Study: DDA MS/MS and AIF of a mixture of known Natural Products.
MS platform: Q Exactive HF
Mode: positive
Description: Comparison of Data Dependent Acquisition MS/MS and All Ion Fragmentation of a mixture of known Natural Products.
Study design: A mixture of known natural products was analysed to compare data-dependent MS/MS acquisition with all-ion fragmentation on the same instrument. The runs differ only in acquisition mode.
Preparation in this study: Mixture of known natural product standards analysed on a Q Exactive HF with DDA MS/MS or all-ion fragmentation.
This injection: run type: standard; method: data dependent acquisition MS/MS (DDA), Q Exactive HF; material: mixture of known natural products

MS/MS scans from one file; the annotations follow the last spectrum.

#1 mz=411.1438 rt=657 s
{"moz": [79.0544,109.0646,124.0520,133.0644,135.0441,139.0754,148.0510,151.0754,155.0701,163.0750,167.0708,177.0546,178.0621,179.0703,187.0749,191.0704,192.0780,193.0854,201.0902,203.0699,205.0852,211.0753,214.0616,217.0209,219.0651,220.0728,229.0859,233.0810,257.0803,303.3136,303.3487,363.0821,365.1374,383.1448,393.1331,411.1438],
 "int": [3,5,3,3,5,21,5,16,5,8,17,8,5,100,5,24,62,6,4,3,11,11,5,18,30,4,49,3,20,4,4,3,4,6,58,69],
 "label": ["","C7H9O+","","","C8H7O2+","C8H11O2+","","C9H11O2+","C8H11O3+","C10H11O2+","C9H11O3+","C10H9O3+","","C10H11O3+","C12H11O2+","C11H11O3+","C11H12O3+•","C11H13O3+","","","C12H13O3+","C14H11O2+","","","C12H11O4+","","C14H13O3+","","C15H13O4+","","","","","","C23H21O6+ (loss of H2O)","precursor"]}
#2 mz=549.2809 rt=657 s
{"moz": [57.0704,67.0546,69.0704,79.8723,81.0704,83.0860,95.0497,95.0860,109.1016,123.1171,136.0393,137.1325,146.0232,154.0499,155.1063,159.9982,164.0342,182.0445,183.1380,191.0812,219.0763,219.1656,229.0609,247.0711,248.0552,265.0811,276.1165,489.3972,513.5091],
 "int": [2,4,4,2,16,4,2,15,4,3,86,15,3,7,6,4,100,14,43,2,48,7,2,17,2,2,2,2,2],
 "label": ["","","","","C6H9+","","","C7H11+","","","C7H6NO2+","C10H17+","","C7H8NO3+","","","C8H6NO3+","C8H8NO4+","C11H19O2+","","C11H11N2O3+","","","C12H11N2O4+","","","","",""]}
#3 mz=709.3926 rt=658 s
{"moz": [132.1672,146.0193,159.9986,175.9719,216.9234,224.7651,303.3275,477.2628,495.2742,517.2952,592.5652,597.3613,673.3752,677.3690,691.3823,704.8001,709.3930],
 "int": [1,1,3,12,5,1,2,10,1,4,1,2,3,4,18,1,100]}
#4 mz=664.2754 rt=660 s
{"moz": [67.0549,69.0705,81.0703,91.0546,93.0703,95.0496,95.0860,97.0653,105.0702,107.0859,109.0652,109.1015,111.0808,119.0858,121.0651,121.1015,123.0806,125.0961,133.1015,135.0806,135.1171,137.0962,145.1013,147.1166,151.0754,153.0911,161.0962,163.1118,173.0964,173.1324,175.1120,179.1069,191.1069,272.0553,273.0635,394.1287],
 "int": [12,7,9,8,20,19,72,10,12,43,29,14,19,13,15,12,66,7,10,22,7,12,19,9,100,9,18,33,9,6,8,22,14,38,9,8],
 "label": ["C5H7+","C5H9+","C6H9+","C7H7+","C7H9+","C6H7O+","C7H11+","C6H9O+","C8H9+","C8H11+","C7H9O+","C8H13+","C7H11O+","C9H11+","C8H9O+","C9H13+","C8H11O+","C8H13O+","C10H13+","C9H11O+","C10H15+","C9H13O+","C11H13+","C11H15+","C9H11O2+","C9H13O2+","C11H13O+","C11H15O+","C12H13O+","C13H17+","C12H15O+","C11H15O2+","C12H15O2+","C14H10NO5+","","C22H20NO6+"]}
#5 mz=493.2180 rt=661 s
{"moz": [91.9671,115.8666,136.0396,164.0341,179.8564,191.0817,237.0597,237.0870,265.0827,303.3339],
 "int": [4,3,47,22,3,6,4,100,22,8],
 "label": ["","","C7H6NO2+","C8H6NO3+","","C10H11N2O2+","","C11H13N2O4+","C12H13N2O5+",""]}
#6 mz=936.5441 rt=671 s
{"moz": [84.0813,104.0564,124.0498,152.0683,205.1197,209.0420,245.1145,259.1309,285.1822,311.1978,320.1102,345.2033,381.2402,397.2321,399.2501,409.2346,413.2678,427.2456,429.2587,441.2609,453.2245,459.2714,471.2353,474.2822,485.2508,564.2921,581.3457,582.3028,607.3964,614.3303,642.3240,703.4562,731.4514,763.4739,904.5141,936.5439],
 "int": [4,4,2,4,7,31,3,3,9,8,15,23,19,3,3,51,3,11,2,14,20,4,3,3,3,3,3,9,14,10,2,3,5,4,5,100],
 "label": ["C5H10N+","","","C6H11NNaO2+","C11H18NaO2+","C8H10NaO5+","C13H18NaO3+","C14H20NaO3+","C17H26NaO2+","C19H28NaO2+","C14H19NNaO6+","C19H30NaO4+","C23H34NaO3+","","C23H36NaO4+","C24H34NaO4+","C24H38NaO4+","C24H36NaO5+","","C25H38NaO5+","C25H34NaO6+","C25H40NaO6+","C25H36NaO7+","C25H41NNaO6+","C26H38NaO7+","","C33H50NaO7+","C31H45NNaO8+","C36H56NaO6+","C32H49NNaO9+","C33H49NNaO10+","","","","","precursor"]}
#7 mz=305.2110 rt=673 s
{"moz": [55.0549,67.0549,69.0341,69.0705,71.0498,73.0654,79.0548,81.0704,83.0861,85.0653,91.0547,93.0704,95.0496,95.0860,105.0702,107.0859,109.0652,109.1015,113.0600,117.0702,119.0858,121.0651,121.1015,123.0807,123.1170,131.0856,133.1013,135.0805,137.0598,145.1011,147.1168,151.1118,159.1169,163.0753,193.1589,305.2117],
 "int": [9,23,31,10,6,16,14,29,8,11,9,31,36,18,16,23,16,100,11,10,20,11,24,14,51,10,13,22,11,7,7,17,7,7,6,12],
 "label": ["C4H7+","C5H7+","C4H5O+","C5H9+","","","C6H7+","C6H9+","C6H11+","C5H9O+","C7H7+","C7H9+","C6H7O+","C7H11+","C8H9+","C8H11+","C7H9O+","C8H13+","","C9H9+","C9H11+","C8H9O+","C9H13+","C8H11O+","C9H15+","C10H11+","C10H13+","C9H11O+","","C11H13+","C11H15+","C10H15O+","C12H15+","","","precursor"]}
#8 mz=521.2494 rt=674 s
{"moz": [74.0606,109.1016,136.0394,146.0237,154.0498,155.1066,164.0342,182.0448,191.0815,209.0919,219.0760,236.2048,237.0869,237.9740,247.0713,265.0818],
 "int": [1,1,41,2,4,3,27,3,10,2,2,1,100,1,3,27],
 "label": ["C3H8NO+","C8H13+","C7H6NO2+","","C7H8NO3+","C9H15O2+","C8H6NO3+","C8H8NO4+","C10H11N2O2+","C10H13N2O3+","C11H11N2O3+","","C11H13N2O4+","","C12H11N2O4+","C12H13N2O5+"]}
#9 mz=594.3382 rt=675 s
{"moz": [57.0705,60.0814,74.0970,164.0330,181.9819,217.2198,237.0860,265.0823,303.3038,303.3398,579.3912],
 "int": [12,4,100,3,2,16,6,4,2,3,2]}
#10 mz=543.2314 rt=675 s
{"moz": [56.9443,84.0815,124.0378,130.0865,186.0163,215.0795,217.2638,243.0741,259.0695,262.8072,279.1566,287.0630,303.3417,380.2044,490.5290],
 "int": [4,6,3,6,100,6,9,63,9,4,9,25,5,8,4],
 "label": ["","C5H10N+","","C6H12NO2+","C8H5NNaO3+","C10H12N2NaO2+","","C11H12N2NaO3+","C11H12N2NaO4+","","C14H24NaO4+","C11H13NO8+•","","C18H31NNaO6+",""]}
#11 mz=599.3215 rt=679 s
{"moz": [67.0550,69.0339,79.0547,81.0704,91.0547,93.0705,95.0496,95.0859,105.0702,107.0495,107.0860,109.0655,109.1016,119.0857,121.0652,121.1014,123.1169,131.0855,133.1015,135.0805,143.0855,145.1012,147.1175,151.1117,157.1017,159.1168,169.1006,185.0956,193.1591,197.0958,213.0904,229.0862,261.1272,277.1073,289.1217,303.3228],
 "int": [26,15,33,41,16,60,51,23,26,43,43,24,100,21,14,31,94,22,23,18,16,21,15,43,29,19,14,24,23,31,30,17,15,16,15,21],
 "label": ["C5H7+","C4H5O+","C6H7+","C6H9+","C7H7+","C7H9+","C6H7O+","C7H11+","C8H9+","C7H7O+","C8H11+","C7H9O+","C8H13+","C9H11+","C8H9O+","C9H13+","C9H15+","C10H11+","C10H13+","C9H11O+","C11H11+","C11H13+","C11H15+","C10H15O+","C12H13+","C12H15+","C13H13+","C13H13O+","C13H21O+","C14H13O+","C14H13O2+","C14H13O3+","C19H17O+","C15H17O5+","C20H17O2+",""]}
#12 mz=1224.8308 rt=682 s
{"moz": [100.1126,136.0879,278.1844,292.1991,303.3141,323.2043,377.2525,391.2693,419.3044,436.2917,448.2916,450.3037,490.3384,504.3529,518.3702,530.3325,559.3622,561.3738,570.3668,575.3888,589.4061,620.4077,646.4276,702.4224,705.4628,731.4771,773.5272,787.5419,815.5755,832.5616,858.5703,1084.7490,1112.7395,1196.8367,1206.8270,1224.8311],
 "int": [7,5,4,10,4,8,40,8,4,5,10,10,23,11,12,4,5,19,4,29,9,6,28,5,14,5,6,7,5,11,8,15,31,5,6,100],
 "label": ["C6H14N+","C7H10N3+","","","","C11H27N6O5+","","","C26H40N2NaO+","","","C18H40N7O6+","","","","","","","","","","","","","","","","","","","","","","C61H111N11NaO11+ (loss of CO)","","precursor"]}

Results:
1 (411.1438): Likely formula C23H22O7 ([M+H]+, ion C23H23O7+).
Ranked candidates for C23H22O7 [M+H]+: alpha-Toxicarol, COc1cc2c(cc1OC)C1C(=O)c3c(O)cc4c(c3OC1CO2)C=CC(C)(C)O4 (0.09); Sumatrol, C=C(C)C1Cc2c(cc(O)c3c2OC2COc4cc(OC)c(OC)cc4C2C3=O)O1 (0.06); something else (0.85)
2 (549.2809): Level 2: Antimycin A | C28H40N2O9 | [M+H]+ | CCCCCCC1C(=O)OC(C)C(NC(=O)c2cccc(NC=O)c2O)C(=O)OC(C)C1OC(=O)CC(C)C
3 (709.3926): Unknown.
4 (664.2754): Ion formula C36H42NO11+; adduct and structure open.
5 (493.2180): Likely formula C24H32N2O9 ([M+H]+, ion C24H33N2O9+).
Ranked candidates for C24H32N2O9 [M+H]+: Antimycin A5b, CCC1C(=O)OC(C)C(NC(=O)c2cccc(NC=O)c2O)C(=O)OC(C)C1OC(=O)CC(C)C (0.10); CCCC1C(=O)OC(C)C(NC(=O)c2cccc(NC=O)c2O)C(=O)OC(C)C1OC(=O)C(C)C (in silico) (0.06); CCCCC1C(=O)OC(C)C(NC(=O)c2cccc(NC=O)c2O)C(=O)OC(C)C1OC(=O)CC (in silico) (0.03); something else (0.81)
6 (936.5441): Ion formula C51H79NNaO13+; adduct and structure open. (p = 1.00)
7 (305.2110): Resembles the [M+H]+ spectrum of 5-(1,2,4a,5-tetramethyl-7-oxo-3,4,8,8a-tetrahydro-2H-naphthalen-1-yl)-3-methylpentanoic acid (CC1=CC(=O)CC2C1(C)CCC(C)C2(C)CCC(C)CC(=O)O, m/z 321.2424); the precursor differs by -CH4. (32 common, 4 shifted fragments) So [M+H]+ of C19H28O3. The scaffold is a hypothesis.
8 (521.2494): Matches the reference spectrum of Antimycin A3. Formula C26H36N2O9, ion [M+H]+, structure CCCCC1C(=O)OC(C)C(NC(=O)c2cccc(NC=O)c2O)C(=O)OC(C)C1OC(=O)CC(C)C.
9 (594.3382): Not annotated.
10 (543.2314): Likely formula C26H36N2O9 ([M+Na]+, ion C26H36N2NaO9+). (p = 0.93).
Ranked candidates for C26H36N2O9 [M+Na]+: Antimycin A3, CCCCC1C(=O)OC(C)C(NC(=O)c2cccc(NC=O)c2O)C(=O)OC(C)C1OC(=O)CC(C)C (0.21); something else (0.79)
11 (599.3215): Ion formula C34H47O9+; adduct and structure open. (p = 0.99)
12 (1224.8308): Ion formula C62H111N11NaO12+; adduct and structure open. (p = 1.00)
